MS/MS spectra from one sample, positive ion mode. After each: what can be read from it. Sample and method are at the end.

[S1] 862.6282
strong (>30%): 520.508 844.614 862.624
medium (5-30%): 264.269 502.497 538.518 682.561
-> [M+H]+ of Hex2Cer 18:1;O2/16:0, C46H87NO13; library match, given at the level the spectrum supports. Double-bond positions are not determined. Retention 5.8 min.
Peak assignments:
- 862.624 C46H88NO13+ precursor
- 844.614 C46H86NO12+ loss of H2O
- 682.561 C40H76NO7+ loss of C6H12O6
- 538.518 C34H68NO3+
- 520.508 C34H66NO2+
- 502.497 C34H64NO+
- 264.269 C18H34N+

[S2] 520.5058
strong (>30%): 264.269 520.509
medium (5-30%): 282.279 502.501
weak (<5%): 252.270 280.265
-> The ion is C34H66NO2+. Likely class: Sphingolipids. Retention 5.8 min.
Peak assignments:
- 520.509 C34H66NO2+ precursor
- 502.501 C34H64NO+ loss of H2O
- 282.279 C18H36NO+
- 280.265 C18H34NO+
- 264.269 C18H34N+
- 252.270 C17H34N+

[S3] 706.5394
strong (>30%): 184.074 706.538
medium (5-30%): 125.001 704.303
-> Level 3: PC 30:0 | C38H76NO8P | [M+H]+. Sum composition; the individual chains are not resolved. Retention 5.8 min.
Peak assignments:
- 706.538 C38H77NO8P+ precursor
- 184.074 C5H15NO4P+

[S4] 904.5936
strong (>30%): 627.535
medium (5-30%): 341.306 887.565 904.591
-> Likely formula C47H83O13P ([M+NH4]+, ion C47H87NO13P+). Likely class: Glycerophospholipids. Retention 5.9 min.
Peak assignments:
- 904.591 C47H87NO13P+ precursor
- 887.565 C47H84O13P+ loss of NH3
- 627.535 C41H71O4+
- 341.306 C21H41O3+

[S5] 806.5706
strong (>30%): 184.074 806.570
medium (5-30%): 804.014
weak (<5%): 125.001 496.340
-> Fragments are those of a phosphatidylcholine. Mass fits PC 38:6, C46H80NO8P, as [M+H]+. Only the total of carbons and double bonds is known. Retention 6.0 min.
Peak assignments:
- 806.570 C46H81NO8P+ precursor
- 184.074 C5H15NO4P+
- 125.001 C2H6O4P+

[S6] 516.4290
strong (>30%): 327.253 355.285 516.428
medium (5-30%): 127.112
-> Likely formula C29H54O6 ([M+NH4]+, ion C29H58NO6+). Likely class: Glycerolipids. Retention 5.8 min.
Peak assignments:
- 516.428 C29H58NO6+ precursor
- 355.285 C21H39O4+ loss of C8H19NO2
- 327.253 C19H35O4+ loss of C10H23NO2
- 127.112 C8H15O+

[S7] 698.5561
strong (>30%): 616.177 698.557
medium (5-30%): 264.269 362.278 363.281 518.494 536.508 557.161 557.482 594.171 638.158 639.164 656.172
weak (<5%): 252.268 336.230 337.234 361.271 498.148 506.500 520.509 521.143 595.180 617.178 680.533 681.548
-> hexosylceramide; HexCer 18:1;O2/16:1; C40H75NO8; [M+H]+. Retention 5.9 min.
Peak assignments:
- 698.557 C40H76NO8+ precursor
- 536.508 C34H66NO3+ loss of C6H10O5
- 520.509 C34H66NO2+ loss of C6H10O6
- 518.494 C34H64NO2+ loss of C6H12O6
- 264.269 C18H34N+
- 252.268 C17H34N+

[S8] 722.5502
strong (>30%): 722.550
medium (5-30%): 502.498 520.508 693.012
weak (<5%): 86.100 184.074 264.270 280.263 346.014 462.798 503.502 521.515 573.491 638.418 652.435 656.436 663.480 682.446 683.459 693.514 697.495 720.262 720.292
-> No annotation. Retention 5.7 min.

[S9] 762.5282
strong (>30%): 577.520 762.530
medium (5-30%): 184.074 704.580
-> [M+H]+ of PS 34:1, C40H76NO10P (rule-based lipid annotation). Retention 5.8 min.
Peak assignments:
- 762.530 C40H77NO10P+ precursor
- 577.520 C37H69O4+ loss of C3H8NO6P

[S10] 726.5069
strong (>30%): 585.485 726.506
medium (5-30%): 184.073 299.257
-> The ion is C40H73NO8P+. Likely class: Glycerophospholipids. Retention 6.0 min.
Peak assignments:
- 726.506 C40H73NO8P+ precursor
- 585.485 C38H65O4+ loss of C2H8NO4P
- 299.257 C18H35O3+
- 184.073 C5H15NO4P+

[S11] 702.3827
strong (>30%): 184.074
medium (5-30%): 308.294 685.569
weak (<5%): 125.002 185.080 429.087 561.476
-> Not annotated. Retention 5.7 min.

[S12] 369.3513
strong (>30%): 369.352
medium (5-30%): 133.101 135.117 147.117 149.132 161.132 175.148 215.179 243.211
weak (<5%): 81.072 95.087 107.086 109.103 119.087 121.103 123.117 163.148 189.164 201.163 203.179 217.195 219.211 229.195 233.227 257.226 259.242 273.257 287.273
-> The ion is C27H45+. Likely class: Steroids and steroid derivatives. Retention 5.9 min.
Peak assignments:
- 369.352 C27H45+ precursor
- 287.273 C21H35+ loss of C6H10
- 273.257 C20H33+ loss of C7H12
- 259.242 C19H31+ loss of C8H14
- 257.226 C19H29+ loss of C8H16
- 243.211 C18H27+ loss of C9H18
- 233.227 C17H29+ loss of C10H16
- 229.195 C17H25+ loss of C10H20
- 219.211 C16H27+ loss of C11H18
- 217.195 C16H25+ loss of C11H20
- 215.179 C16H23+ loss of C11H22
- 203.179 C15H23+ loss of C12H22
- 201.163 C15H21+ loss of C12H24
- 189.164 C14H21+ loss of C13H24
- 175.148 C13H19+ loss of C14H26
- 163.148 C12H19+
- 161.132 C12H17+
- 149.132 C11H17+
- 147.117 C11H15+
- 135.117 C10H15+
- 133.101 C10H13+
- 123.117 C9H15+
- 107.086 C8H11+

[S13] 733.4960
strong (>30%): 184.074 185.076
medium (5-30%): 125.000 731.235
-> Unknown. Retention 6.0 min.

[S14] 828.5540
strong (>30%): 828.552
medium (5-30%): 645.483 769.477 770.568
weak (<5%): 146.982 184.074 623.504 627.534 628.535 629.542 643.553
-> Likely formula C46H80NO8P ([M+Na]+, ion C46H80NNaO8P+). Likely class: Glycerophospholipids. Retention 6.0 min.
Peak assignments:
- 828.552 C46H80NNaO8P+ precursor
- 769.477 C43H71NaO8P+ loss of C3H9N
- 146.982 C2H5NaO4P+

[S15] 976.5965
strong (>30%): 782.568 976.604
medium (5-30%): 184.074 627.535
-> No annotation. Retention 5.9 min.

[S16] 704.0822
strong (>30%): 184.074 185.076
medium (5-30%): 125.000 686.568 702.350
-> Formula C20H22FN5O22 ([M+H]+), rings plus double bonds: 12. No structure assigned. Retention 5.7 min.
Peak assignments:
- 184.074 C4H11FN3O4+

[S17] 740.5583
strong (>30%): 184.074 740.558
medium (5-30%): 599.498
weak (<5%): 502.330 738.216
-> ether phosphatidylcholine; PC O-34:4; C42H78NO7P; [M+H]+. Retention 5.9 min.
Peak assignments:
- 740.558 C42H79NO7P+ precursor
- 502.330 C26H49NO6P+
- 184.074 C5H15NO4P+

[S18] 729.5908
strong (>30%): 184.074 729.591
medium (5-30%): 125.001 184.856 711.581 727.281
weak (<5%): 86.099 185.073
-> Level 3: SM 36:2;O2 | C41H81N2O6P | [M+H]+. Sum composition; the individual chains are not resolved. Retention 5.9 min.
Peak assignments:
- 729.591 C41H82N2O6P+ precursor
- 711.581 C41H80N2O5P+ loss of H2O
- 184.074 C5H15NO4P+
- 125.001 C2H6O4P+

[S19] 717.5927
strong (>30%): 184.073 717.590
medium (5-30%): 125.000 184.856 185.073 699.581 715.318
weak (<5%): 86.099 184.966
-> Level 3: SM 35:1;O2 | C40H81N2O6P | [M+H]+. Retention 6.1 min.
Peak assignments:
- 717.590 C40H82N2O6P+ precursor
- 699.581 C40H80N2O5P+ loss of H2O
- 184.073 C5H15NO4P+
- 125.000 C2H6O4P+

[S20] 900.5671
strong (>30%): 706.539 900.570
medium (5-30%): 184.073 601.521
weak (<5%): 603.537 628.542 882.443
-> Unknown. Retention 5.9 min.

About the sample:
Source: Homo sapiens
This injection: material: white subcutaneous adipose tissue; method: QTOF positive mode
Title: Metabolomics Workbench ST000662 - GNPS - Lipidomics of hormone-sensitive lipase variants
Tags: Metabolomics Workbench, ST000662, MS analysis
Repository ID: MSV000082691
